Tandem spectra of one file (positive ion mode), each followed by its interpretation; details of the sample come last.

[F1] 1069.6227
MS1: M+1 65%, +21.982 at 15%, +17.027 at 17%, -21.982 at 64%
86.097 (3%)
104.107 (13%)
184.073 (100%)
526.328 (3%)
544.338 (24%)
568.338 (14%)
Not annotated. Elutes at 101 s. Collision energy 25.

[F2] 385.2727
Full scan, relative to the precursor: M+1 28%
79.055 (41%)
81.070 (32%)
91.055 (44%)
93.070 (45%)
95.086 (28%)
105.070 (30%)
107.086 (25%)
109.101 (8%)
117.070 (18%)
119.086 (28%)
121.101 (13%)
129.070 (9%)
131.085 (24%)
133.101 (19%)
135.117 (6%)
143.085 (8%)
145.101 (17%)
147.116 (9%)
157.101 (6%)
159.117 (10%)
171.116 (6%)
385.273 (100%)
The ion is C25H37O3+. Confidence 1.00. Elutes at 101 s. Collision energy 25.
Fragment ions: 385.273: C25H37O3+ precursor; 171.116: C13H15+; 159.117: C12H15+; 157.101: C12H13+; 147.116: C11H15+; 145.101: C11H13+; 143.085: C11H11+; 135.117: C10H15+; 133.101: C10H13+; 131.085: C10H11+; 129.070: C10H9+; 121.101: C9H13+; 119.086: C9H11+; 117.070: C9H9+; 109.101: C8H13+; 107.086: C8H11+; 105.070: C8H9+; 95.086: C7H11+; 93.070: C7H9+; 91.055: C7H7+; 81.070: C6H9+; 79.055: C6H7+

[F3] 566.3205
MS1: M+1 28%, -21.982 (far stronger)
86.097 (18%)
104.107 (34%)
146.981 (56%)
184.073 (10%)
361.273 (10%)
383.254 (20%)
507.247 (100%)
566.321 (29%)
The ion is C28H50NNaO7P+. Confidence 0.94. Elutes at 102 s. Collision energy 25.
Fragment ions: 566.321: C28H50NNaO7P+ precursor; 507.247: C25H41NaO7P+; 146.981: C2H5NaO4P+; 104.107: C5H14NO+; 86.097: C5H12N+

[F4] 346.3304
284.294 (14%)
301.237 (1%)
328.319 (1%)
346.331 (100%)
The ion is C20H44NO3+. Confidence 0.98. Elutes at 102 s. Collision energy 25.
Fragment ions: 346.331: C20H44NO3+ precursor; 284.294: C18H38NO+

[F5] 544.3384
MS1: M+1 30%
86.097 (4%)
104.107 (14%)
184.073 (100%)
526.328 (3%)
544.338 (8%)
Level 3: LPC 20:4 | C28H50NO7P | [M+H]+. Co-elutes with F1, which gives this ion as a fragment: possibly formed in the source. Elutes at 103 s. Collision energy 25.
Fragment ions: 544.338: C28H51NO7P+ precursor; 184.073: C5H15NO4P+; 104.107: C5H14NO+; 86.097: C5H12N+

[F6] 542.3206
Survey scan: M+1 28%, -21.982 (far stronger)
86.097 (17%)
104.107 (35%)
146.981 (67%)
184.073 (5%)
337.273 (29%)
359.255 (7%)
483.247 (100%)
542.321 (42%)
C26H50NNaO7P+; most likely C26H50NO7P as [M+Na]+. No structure assigned. Confidence 0.96. Elutes at 103 s. Collision energy 25.
Fragment ions: 542.321: C26H50NNaO7P+ precursor; 483.247: C23H41NaO7P+; 359.255: C21H36NaO3+; 146.981: C2H5NaO4P+; 104.107: C5H14NO+; 86.097: C5H12N+

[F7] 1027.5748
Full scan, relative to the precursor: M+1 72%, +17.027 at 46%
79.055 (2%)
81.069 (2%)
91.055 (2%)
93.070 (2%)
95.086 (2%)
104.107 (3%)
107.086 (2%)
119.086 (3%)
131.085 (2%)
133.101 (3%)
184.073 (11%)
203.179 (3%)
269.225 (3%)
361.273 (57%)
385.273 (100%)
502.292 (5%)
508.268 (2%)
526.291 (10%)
Unassigned. Elutes at 104 s. Collision energy 25.

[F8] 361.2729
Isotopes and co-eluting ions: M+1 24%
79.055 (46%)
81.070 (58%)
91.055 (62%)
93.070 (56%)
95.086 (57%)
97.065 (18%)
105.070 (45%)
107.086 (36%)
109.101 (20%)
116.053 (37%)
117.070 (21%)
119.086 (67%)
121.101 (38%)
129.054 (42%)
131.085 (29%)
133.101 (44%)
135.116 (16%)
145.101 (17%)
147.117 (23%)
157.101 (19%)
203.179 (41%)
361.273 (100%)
The ion is C23H37O3+. Confidence 1.00. Elutes at 104 s. Collision energy 25.
Fragment ions: 361.273: C23H37O3+ precursor; 203.179: C15H23+; 157.101: C12H13+; 147.117: C11H15+; 145.101: C11H13+; 135.116: C10H15+; 133.101: C10H13+; 131.085: C10H11+; 129.054: C6H9O3+; 121.101: C9H13+; 119.086: C9H11+; 117.070: C9H9+; 109.101: C8H13+; 107.086: C8H11+; 105.070: C8H9+; 97.065: C6H9O+; 95.086: C7H11+; 93.070: C7H9+; 91.055: C7H7+; 81.070: C6H9+; 79.055: C6H7+

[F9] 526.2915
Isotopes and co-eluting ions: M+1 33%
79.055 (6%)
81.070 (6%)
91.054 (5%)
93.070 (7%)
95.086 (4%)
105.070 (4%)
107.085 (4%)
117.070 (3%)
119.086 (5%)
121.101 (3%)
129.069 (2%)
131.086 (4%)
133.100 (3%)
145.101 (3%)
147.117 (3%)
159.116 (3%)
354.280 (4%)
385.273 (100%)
LPE 22:6, C27H44NO7P, [M+H]+; lysophosphatidylethanolamine by its class-specific fragments. The chain is known only by its carbons and double bonds. Elutes at 105 s. Collision energy 25.
Fragment ions: 119.086: C9H11+; 107.085: C8H11+; 105.070: C8H9+; 95.086: C7H11+; 93.070: C7H9+; 91.054: C7H7+; 81.070: C6H9+; 79.055: C6H7+

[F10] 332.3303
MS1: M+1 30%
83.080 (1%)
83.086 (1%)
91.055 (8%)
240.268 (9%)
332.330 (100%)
[M]+ of C23H42N: Benzyl-dimethyl-tetradecylammonium, CCCCCCCCCCCCCC[N+](C)(C)Cc1ccccc1, or an isomer much like it. Confidence 0.97. Elutes at 105 s. Collision energy 25.
Chance of each structure for C23H42N [M]+: Benzyl-dimethyl-tetradecylammonium, CCCCCCCCCCCCCC[N+](C)(C)Cc1ccccc1, p=0.97; other, p=0.03
Fragment ions: 332.330: C23H42N+ precursor; 240.268: C16H34N+; 91.055: C7H7+; 83.086: C6H11+

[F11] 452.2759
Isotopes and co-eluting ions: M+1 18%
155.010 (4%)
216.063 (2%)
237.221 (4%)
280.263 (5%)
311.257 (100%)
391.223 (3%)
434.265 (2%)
Fragments are those of a lysophosphatidylethanolamine. Mass fits LPE 16:1, C21H42NO7P, as [M+H]+. The chain is known only by its carbons and double bonds. Elutes at 105 s. Collision energy 25.
Fragment ions: 311.257: C19H35O3+

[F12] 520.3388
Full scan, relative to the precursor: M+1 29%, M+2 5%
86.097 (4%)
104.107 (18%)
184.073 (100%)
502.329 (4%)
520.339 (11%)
LPC 18:2, C26H50NO7P, [M+H]+; lysophosphatidylcholine by its class-specific fragments. The chain is known only by its carbons and double bonds. Elutes at 106 s. Collision energy 25.
Fragment ions: 520.339: C26H51NO7P+ precursor; 184.073: C5H15NO4P+; 104.107: C5H14NO+

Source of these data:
Sample origin: Mus musculus
Acquired on: Thermo Q Exactive Plus Orbitrap
Method: positive mode, reversed phase C18
Treatment: 24 h fasting, no NAC
Material: liver
Genotype: wild type
Sample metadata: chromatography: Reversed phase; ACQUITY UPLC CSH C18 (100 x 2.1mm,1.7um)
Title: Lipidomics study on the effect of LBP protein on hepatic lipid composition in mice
